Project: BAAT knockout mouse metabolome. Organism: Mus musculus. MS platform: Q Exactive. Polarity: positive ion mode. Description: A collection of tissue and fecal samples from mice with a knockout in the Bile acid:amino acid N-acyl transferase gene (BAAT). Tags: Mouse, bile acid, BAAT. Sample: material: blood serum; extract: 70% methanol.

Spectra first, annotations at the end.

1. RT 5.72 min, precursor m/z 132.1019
Big peaks (>50%) at m/z 86.0963 [C5H12N+ (loss of CH2O2)].
Mid-size peaks (15-50%) at m/z 97.0095.
Small peaks (<15%) at m/z 69.0699 [C5H9+ (loss of CH5NO2)], 88.0042, 89.0018, 98.0071, 106.0148, 115.9637, 132.1018 [C6H14NO2+ precursor].
2. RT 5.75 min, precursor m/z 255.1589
Big peaks (>50%) at m/z 209.1535 [C13H21O2+ (loss of CH2O2)], 255.1585 [C14H23O4+ precursor].
Mid-size peaks (15-50%) at m/z 67.0542 [C5H7+ (loss of C9H16O4)], 81.0698 [C6H9+ (loss of C8H14O4)], 93.0698 [C7H9+ (loss of C7H14O4)], 95.0855 [C7H11+ (loss of C7H12O4)], 107.0855 [C8H11+ (loss of C6H12O4)], 153.0912 [C9H13O2+ (loss of C5H10O2)], 219.1376 [C14H19O2+ (loss of 2 H2O)].
Small peaks (<15%) at m/z 57.0700 [C4H9+ (loss of C10H14O4)], 69.0698 [C5H9+ (loss of C9H14O4)], 71.0491 [C4H7O+ (loss of C10H16O3)], 79.0542 [C6H7+ (loss of C8H16O4)], 109.1015 [C8H13+ (loss of C6H10O4)], 111.0803 [C7H11O+ (loss of C7H12O3)], 121.1012 [C9H13+ (loss of C5H10O4)], 123.0804 [C8H11O+ (loss of C6H12O3)], 139.0752 [C8H11O2+ (loss of C6H12O2)], 163.1477 [C12H19+ (loss of C2H4O4)], 173.1324 [C13H17+ (loss of CH6O4)], 191.1434 [C13H19O+ (loss of CH2O2 + H2O)], 237.1481 [C14H21O3+ (loss of H2O)].
3. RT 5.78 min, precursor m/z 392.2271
Big peaks (>50%) at m/z 257.1742 [C14H25O4+ (loss of C4H9NO4)].
Mid-size peaks (15-50%) at m/z 69.0699 [C5H9+], 97.1011 [C7H13+], 125.0960 [C8H13O+], 189.1119 [C9H17O4+].
Small peaks (<15%) at m/z 55.0544 [C4H7+], 67.0543, 79.0542, 81.0698, 83.0854 [C6H11+], 87.0804, 101.0233 [C4H5O3+], 107.0854 [C8H11+], 187.0965 [C9H15O4+], 275.1849.
4. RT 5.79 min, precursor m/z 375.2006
Big peaks (>50%) at m/z 257.1743 [C14H25O4+ (loss of C4H6O4)].
Mid-size peaks (15-50%) at m/z 55.0544 [C4H7+], 69.0698 [C5H9+], 97.1011 [C7H13+], 125.0960 [C8H13O+], 189.1119 [C9H17O4+ (loss of C9H14O4)].
Small peaks (<15%) at m/z 55.0181, 67.0542 [C5H7+], 69.0336, 73.0281, 79.0541, 81.0698, 83.0853 [C6H11+], 87.0802 [C5H11O+], 101.0232 [C4H5O3+], 107.0855 [C8H11+], 135.0804, 187.0962 [C9H15O4+ (loss of C9H16O4)], 239.1646.
5. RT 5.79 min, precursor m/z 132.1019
Big peaks (>50%) at m/z 86.0963 [C5H12N+ (loss of CH2O2)].
Mid-size peaks (15-50%) at m/z 97.0095.
Small peaks (<15%) at m/z 69.0699 [C5H9+ (loss of CH5NO2)], 88.0042, 89.0016, 98.0071, 115.9639, 132.1017 [C6H14NO2+ precursor].
6. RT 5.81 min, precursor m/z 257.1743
Big peaks (>50%) at m/z 69.0699 [C5H9+ (loss of C9H16O4)], 257.1743 [C14H25O4+ precursor].
Mid-size peaks (15-50%) at m/z 55.0544 [C4H7+], 83.0854 [C6H11+ (loss of C8H14O4)], 97.1011 [C7H13+ (loss of C7H12O4)], 125.0960 [C8H13O+ (loss of C6H12O3)], 189.1119 [C9H17O4+ (loss of C5H8)].
Small peaks (<15%) at m/z 55.0180 [C3H3O+], 67.0543 [C5H7+ (loss of C9H18O4)], 69.0335 [C4H5O+ (loss of C10H20O3)], 79.0540 [C6H7+ (loss of C8H18O4)], 81.0697 [C6H9+ (loss of C8H16O4)], 83.0490, 91.0623, 93.0699 [C7H9+ (loss of C7H16O4)], 95.0856 [C7H11+ (loss of C7H14O4)], 105.0697, 107.0853 [C8H11+ (loss of C6H14O4)], 135.0806 [C9H11O+ (loss of C5H14O3)], 171.1014 [C9H15O3+ (loss of C5H10O)], 221.1532 [C14H21O2+ (loss of 2 H2O)], 239.1615.
7. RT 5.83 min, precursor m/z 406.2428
Big peaks (>50%) at m/z 69.0699 [C5H9+], 229.1431 [C12H21O4+ (loss of C7H15NO4)], 371.2056 [C19H31O7+ (loss of H2O + NH3)].
Mid-size peaks (15-50%) at m/z 55.0544 [C4H7+], 83.0854 [C6H11+], 97.0649 [C6H9O+], 143.0702 [C7H11O3+], 161.0807 [C7H13O4+], 201.1116 [C10H17O4+], 215.1277 [C11H19O4+ (loss of C8H17NO4)], 243.1587 [C13H23O4+ (loss of C6H13NO4)].
Small peaks (<15%) at m/z 79.0542 [C6H7+], 83.0492 [C5H7O+], 97.1011 [C7H13+], 111.0441 [C6H7O2+], 111.0804 [C7H11O+], 125.0597 [C7H9O2+], 125.0960 [C8H13O+], 157.0857 [C8H13O3+], 175.0965 [C8H15O4+], 189.1119 [C9H17O4+], 211.1329 [C12H19O3+ (loss of C7H17NO5)].
8. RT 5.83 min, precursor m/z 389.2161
Big peaks (>50%) at m/z 69.0699 [C5H9+], 243.1587 [C13H23O4+ (loss of C6H10O4)].
Mid-size peaks (15-50%) at m/z 55.0545 [C4H7+], 83.0854 [C6H11+], 143.0702 [C7H11O3+], 175.0964 [C8H15O4+], 215.1273 [C11H19O4+ (loss of C8H14O4)], 229.1431 [C12H21O4+ (loss of C7H12O4)], 371.2068 [C19H31O7+ (loss of H2O)].
Small peaks (<15%) at m/z 79.0541 [C6H7+], 83.0489 [C5H7O+], 97.0646 [C6H9O+], 97.1010 [C7H13+], 101.0596 [C5H9O2+], 105.0698 [C8H9+], 111.0443 [C6H7O2+], 111.0804 [C7H11O+], 125.0960 [C8H13O+], 129.0546 [C6H9O3+], 157.0855 [C8H13O3+], 161.0813 [C7H13O4+], 201.1121 [C10H17O4+ (loss of C9H16O4)].
9. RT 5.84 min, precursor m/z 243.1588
Big peaks (>50%) at m/z 69.0698 [C5H9+ (loss of C8H14O4)], 83.0854 [C6H11+ (loss of C7H12O4)], 243.1587 [C13H23O4+ precursor].
Mid-size peaks (15-50%) at m/z 55.0544 [C4H7+ (loss of C9H16O4)], 111.0804 [C7H11O+ (loss of C6H12O3)], 175.0963 [C8H15O4+ (loss of C5H8)].
Small peaks (<15%) at m/z 53.0024, 55.0181 [C3H3O+ (loss of C10H20O3)], 67.0542 [C5H7+ (loss of C8H16O4)], 81.0697, 90.0793, 91.0633, 93.0699 [C7H9+ (loss of C6H14O4)], 95.0852 [C7H11+ (loss of C6H12O4)], 97.1009, 112.0047, 125.0963, 129.0908 [C7H13O2+ (loss of C6H10O2)], 139.0748, 157.0856 [C8H13O3+ (loss of C5H10O)], 207.1384 [C13H19O2+ (loss of 2 H2O)], 225.1487.
10. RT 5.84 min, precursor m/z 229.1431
Big peaks (>50%) at m/z 55.0544 [C4H7+ (loss of C8H14O4)], 83.0854 [C6H11+ (loss of C6H10O4)], 95.0853 [C7H11+ (loss of C5H10O4)], 97.1012 [C7H13+ (loss of C5H8O4)], 125.0961 [C8H13O+ (loss of C4H8O3)], 229.1435 [C12H21O4+ precursor].
Mid-size peaks (15-50%) at m/z 67.0543 [C5H7+ (loss of C7H14O4)], 69.0699 [C5H9+ (loss of C7H12O4)], 79.0542 [C6H7+ (loss of C6H14O4)], 81.0697 [C6H9+ (loss of C6H12O4)], 107.0854 [C8H11+ (loss of C4H10O4)], 109.1010 [C8H13+ (loss of C4H8O4)], 143.0701 [C7H11O3+ (loss of C5H10O)], 175.1477, 189.1120 [C9H17O4+ (loss of C3H4)].
Small peaks (<15%) at m/z 69.0332 [C4H5O+ (loss of C8H16O3)], 93.0701 [C7H9+ (loss of C5H12O4)], 96.0887, 110.1044, 193.1227 [C12H17O2+ (loss of 2 H2O)], 194.1626, 212.0660.
11. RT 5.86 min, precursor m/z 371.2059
Big peaks (>50%) at m/z 55.0544 [C4H7+], 69.0699 [C5H9+], 83.0853 [C6H11+], 243.1586 [C13H23O4+ (loss of C6H8O3)].
Mid-size peaks (15-50%) at m/z 79.0540 [C6H7+], 97.1010 [C7H13+], 111.0800 [C7H11O+], 125.0960 [C8H13O+], 143.0701 [C7H11O3+], 175.0965 [C8H15O4+ (loss of C11H16O3)], 229.1434 [C12H21O4+ (loss of C7H10O3)], 371.2060 [C19H31O7+ precursor].
Small peaks (<15%) at m/z 67.0543 [C5H7+], 83.0490 [C5H7O+], 97.0647 [C6H9O+], 101.0596 [C5H9O2+], 111.0439 [C6H7O2+], 129.0545 [C6H9O3+], 157.0860 [C8H13O3+], 189.1122 [C9H17O4+ (loss of C10H14O3)], 201.1121 [C10H17O4+ (loss of C9H14O3)], 215.1272 [C11H19O4+ (loss of C8H12O3)].
12. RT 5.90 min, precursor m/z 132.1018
Big peaks (>50%) at m/z 86.0963 [C5H12N+ (loss of CH2O2)].
Small peaks (<15%) at m/z 69.0699, 88.0041, 89.0017, 97.0095, 98.0072, 115.9640, 132.1016 [C6H14NO2+ precursor].
13. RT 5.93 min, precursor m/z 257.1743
Big peaks (>50%) at m/z 69.0698 [C5H9+ (loss of C9H16O4)], 257.1742 [C14H25O4+ precursor].
Mid-size peaks (15-50%) at m/z 55.0544 [C4H7+], 83.0854 [C6H11+ (loss of C8H14O4)], 97.1011 [C7H13+ (loss of C7H12O4)], 125.0960 [C8H13O+ (loss of C6H12O3)], 189.1118 [C9H17O4+ (loss of C5H8)].
Small peaks (<15%) at m/z 53.0024, 55.0181 [C3H3O+], 67.0542 [C5H7+ (loss of C9H18O4)], 69.0336 [C4H5O+ (loss of C10H20O3)], 79.0541 [C6H7+ (loss of C8H18O4)], 81.0698 [C6H9+ (loss of C8H16O4)], 83.0490 [C5H7O+ (loss of C9H18O3)], 93.0699 [C7H9+ (loss of C7H16O4)], 107.0855 [C8H11+ (loss of C6H14O4)], 135.0804 [C9H11O+ (loss of C5H14O3)], 143.1064 [C8H15O2+ (loss of C6H10O2)], 153.0910 [C9H13O2+ (loss of C5H12O2)], 171.1013 [C9H15O3+ (loss of C5H10O)], 221.1532 [C14H21O2+ (loss of 2 H2O)], 239.1639 [C14H23O3+ (loss of H2O)].
14. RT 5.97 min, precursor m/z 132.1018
Big peaks (>50%) at m/z 86.0963 [C5H12N+ (loss of CH2O2)].
Mid-size peaks (15-50%) at m/z 97.0094.
Small peaks (<15%) at m/z 69.0698, 88.0041, 89.0017, 91.0702, 98.0071, 106.0147, 107.0125, 115.9639, 116.9719, 132.1017 [C6H14NO2+ precursor].
15. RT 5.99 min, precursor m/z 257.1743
Big peaks (>50%) at m/z 69.0699 [C5H9+ (loss of C9H16O4)], 257.1743 [C14H25O4+ precursor].
Mid-size peaks (15-50%) at m/z 55.0544 [C4H7+], 83.0855 [C6H11+ (loss of C8H14O4)], 97.1010 [C7H13+ (loss of C7H12O4)], 125.0962 [C8H13O+ (loss of C6H12O3)], 189.1120 [C9H17O4+ (loss of C5H8)].
Small peaks (<15%) at m/z 53.9493, 67.0542 [C5H7+ (loss of C9H18O4)], 79.0540 [C6H7+ (loss of C8H18O4)], 81.0696 [C6H9+ (loss of C8H16O4)], 95.0854 [C7H11+ (loss of C7H14O4)], 107.0853 [C8H11+ (loss of C6H14O4)], 109.1011 [C8H13+ (loss of C6H12O4)], 143.1062 [C8H15O2+ (loss of C6H10O2)], 144.0152, 153.0906 [C9H13O2+ (loss of C5H12O2)], 239.1620.
16. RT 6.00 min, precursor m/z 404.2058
Big peaks (>50%) at m/z 105.0698 [C8H9+].
Mid-size peaks (15-50%) at m/z 69.0335 [C4H5O+], 121.0648 [C8H9O+].
Small peaks (<15%) at m/z 79.0544, 83.0490 [C5H7O+], 85.0283 [C4H5O2+], 91.0543, 93.0700 [C7H9+], 107.8943, 111.0439, 119.0493, 129.0547 [C6H9O3+], 147.0649, 267.1220.
17. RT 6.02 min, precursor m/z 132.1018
Big peaks (>50%) at m/z 86.0963 [C5H12N+ (loss of CH2O2)].
Mid-size peaks (15-50%) at m/z 97.0095.
Small peaks (<15%) at m/z 69.0699, 88.0041, 89.0017, 98.0071, 106.0148, 115.9639, 132.1022 [C6H14NO2+ precursor].
18. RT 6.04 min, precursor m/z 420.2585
Big peaks (>50%) at m/z 69.0699 [C5H9+], 83.0854 [C6H11+], 243.1587 [C13H23O4+ (loss of C7H15NO4)], 385.2213 [C20H33O7+ (loss of H2O + NH3)].
Mid-size peaks (15-50%) at m/z 55.0545 [C4H7+], 111.0802 [C7H11O+], 143.0701 [C7H11O3+], 175.0964 [C8H15O4+], 229.1436 [C12H21O4+ (loss of C8H17NO4)].
Small peaks (<15%) at m/z 55.0180 [C3H3O+], 79.0541 [C6H7+], 91.0637, 93.0696 [C7H9+], 97.0648 [C6H9O+], 125.0599 [C7H9O2+], 129.0911 [C7H13O2+], 157.0860 [C8H13O3+], 161.0811 [C7H13O4+], 189.1114 [C9H17O4+], 215.1287, 272.9034, 280.9821.
19. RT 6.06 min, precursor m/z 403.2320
Big peaks (>50%) at m/z 69.0698 [C5H9+], 83.0854 [C6H11+], 243.1585 [C13H23O4+ (loss of C7H12O4)], 385.2206 [C20H33O7+ (loss of H2O)].
Mid-size peaks (15-50%) at m/z 55.0546 [C4H7+], 111.0803 [C7H11O+], 143.0700 [C7H11O3+], 175.0964 [C8H15O4+], 229.1434 [C12H21O4+ (loss of C8H14O4)].
Small peaks (<15%) at m/z 73.0649 [C4H9O+], 79.0542 [C6H7+], 93.0701 [C7H9+], 97.0648 [C6H9O+], 97.1010 [C7H13+], 119.0492 [C8H7O+], 125.0599 [C7H9O2+], 125.0959 [C8H13O+], 157.0858 [C8H13O3+], 161.0811 [C7H13O4+], 189.1106, 215.1275 [C11H19O4+ (loss of C9H16O4)], 257.1742 [C14H25O4+ (loss of C6H10O4)].
20. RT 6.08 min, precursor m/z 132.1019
Big peaks (>50%) at m/z 86.0963 [C5H12N+ (loss of CH2O2)].
Mid-size peaks (15-50%) at m/z 97.0094.
Small peaks (<15%) at m/z 69.0698 [C5H9+ (loss of CH5NO2)], 88.0041, 89.0018, 98.0071, 106.0146, 115.9640, 132.1019 [C6H14NO2+ precursor].

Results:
1 (132.1019): Likely formula C6H13NO2 ([M+H]+, ion C6H14NO2+).
Candidates for C6H13NO2 [M+H]+, with the chance of each: Leucine, CC(C)CC(N)C(=O)O: 13%; Isoleucine, CCC(C)C(N)C(=O)O: 6%; Norleucine, CCCCC(N)C(=O)O: 4%; not listed: 77%
2 (255.1589): Likely formula C14H22O4 ([M+H]+, ion C14H23O4+).
3 (392.2271): Likely formula C18H30O8 ([M+NH4]+, ion C18H34NO8+).
Candidates for C18H30O8 [M+NH4]+, with the chance of each: CC(C)(COC(=O)CCCCCCCC(=O)O)COC(=O)CCC(=O)O (in silico): 17%; not listed: 83%
4 (375.2006): Likely formula C18H30O8 ([M+H]+, ion C18H31O8+).
Candidates for C18H30O8 [M+H]+, with the chance of each: CC(C)(COC(=O)CCCCCCCC(=O)O)COC(=O)CCC(=O)O (in silico): 17%; not listed: 83%
5 (132.1019): Likely formula C6H13NO2 ([M+H]+, ion C6H14NO2+).
Candidates for C6H13NO2 [M+H]+, with the chance of each: Leucine, CC(C)CC(N)C(=O)O: 13%; Isoleucine, CCC(C)C(N)C(=O)O: 6%; Norleucine, CCCCC(N)C(=O)O: 4%; not listed: 77%
6 (257.1743): Composition C14H25O4+; not identified further.
7 (406.2428): Likely formula C19H32O8 ([M+NH4]+, ion C19H36NO8+).
8 (389.2161): Likely formula C19H32O8 ([M+H]+, ion C19H33O8+).
9 (243.1588): Composition C13H23O4+; not identified further.
10 (229.1431): Composition C12H21O4+; not identified further.
Candidates for C12H20O4 [M+H]+, with the chance of each: 1,5-dioxacyclotetradecane-6,14-dione, O=C1CCCCCCCC(=O)OCCCO1: 35%; 2-methyl-1,4-dioxacyclotridecane-5,13-dione, CC1COC(=O)CCCCCCCC(=O)O1: 12%; not listed: 53%
11 (371.2059): Level 4: C19H31O7+. Co-elutes with 7, which gives this ion as a fragment: possibly formed in the source.
12 (132.1018): Likely formula C6H13NO2 ([M+H]+, ion C6H14NO2+).
Candidates for C6H13NO2 [M+H]+, with the chance of each: Leucine, CC(C)CC(N)C(=O)O: 13%; Isoleucine, CCC(C)C(N)C(=O)O: 6%; Norleucine, CCCCC(N)C(=O)O: 4%; not listed: 77%
13 (257.1743): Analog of Azelaic acid (O=C(O)CCCCCCCC(=O)O); mass difference +68.0626, +C5H8. Ion C14H25O4+, neutral C14H24O4. The formula is firmer than the structure.
14 (132.1018): Likely formula C6H13NO2 ([M+H]+, ion C6H14NO2+).
Candidates for C6H13NO2 [M+H]+, with the chance of each: Leucine, CC(C)CC(N)C(=O)O: 13%; Isoleucine, CCC(C)C(N)C(=O)O: 6%; Norleucine, CCCCC(N)C(=O)O: 4%; not listed: 77%
15 (257.1743): Composition C14H25O4+; not identified further.
16 (404.2058): Likely formula C22H26O6 ([M+NH4]+, ion C22H30NO6+).
Candidates for C22H26O6 [M+NH4]+, with the chance of each: Cc1ccc(C2OC3COC(c4ccc(C)cc4)OC3C(C(O)CO)O2)cc1: 47%; Cc1ccc(C2OCC(C(O)C(O)C3COC(c4ccc(C)cc4)O3)O2)cc1: 9%; Cc1ccccc1C1OC2COC(c3ccccc3C)OC2C(C(O)CO)O1: 4%; Cc1ccc(C2OCC(C3OC(c4ccc(C)cc4)OC3C(O)CO)O2)cc1: 3%; not listed: 37%
17 (132.1018): Likely formula C6H13NO2 ([M+H]+, ion C6H14NO2+).
Candidates for C6H13NO2 [M+H]+, with the chance of each: Leucine, CC(C)CC(N)C(=O)O: 13%; Isoleucine, CCC(C)C(N)C(=O)O: 6%; Norleucine, CCCCC(N)C(=O)O: 4%; not listed: 77%
18 (420.2585): Likely formula C20H34O8 ([M+NH4]+, ion C20H38NO8+).
19 (403.2320): Likely formula C20H34O8 ([M+H]+, ion C20H35O8+).
20 (132.1019): Likely formula C6H13NO2 ([M+H]+, ion C6H14NO2+).
Candidates for C6H13NO2 [M+H]+, with the chance of each: Leucine, CC(C)CC(N)C(=O)O: 13%; Isoleucine, CCC(C)C(N)C(=O)O: 6%; Norleucine, CCCCC(N)C(=O)O: 4%; not listed: 77%
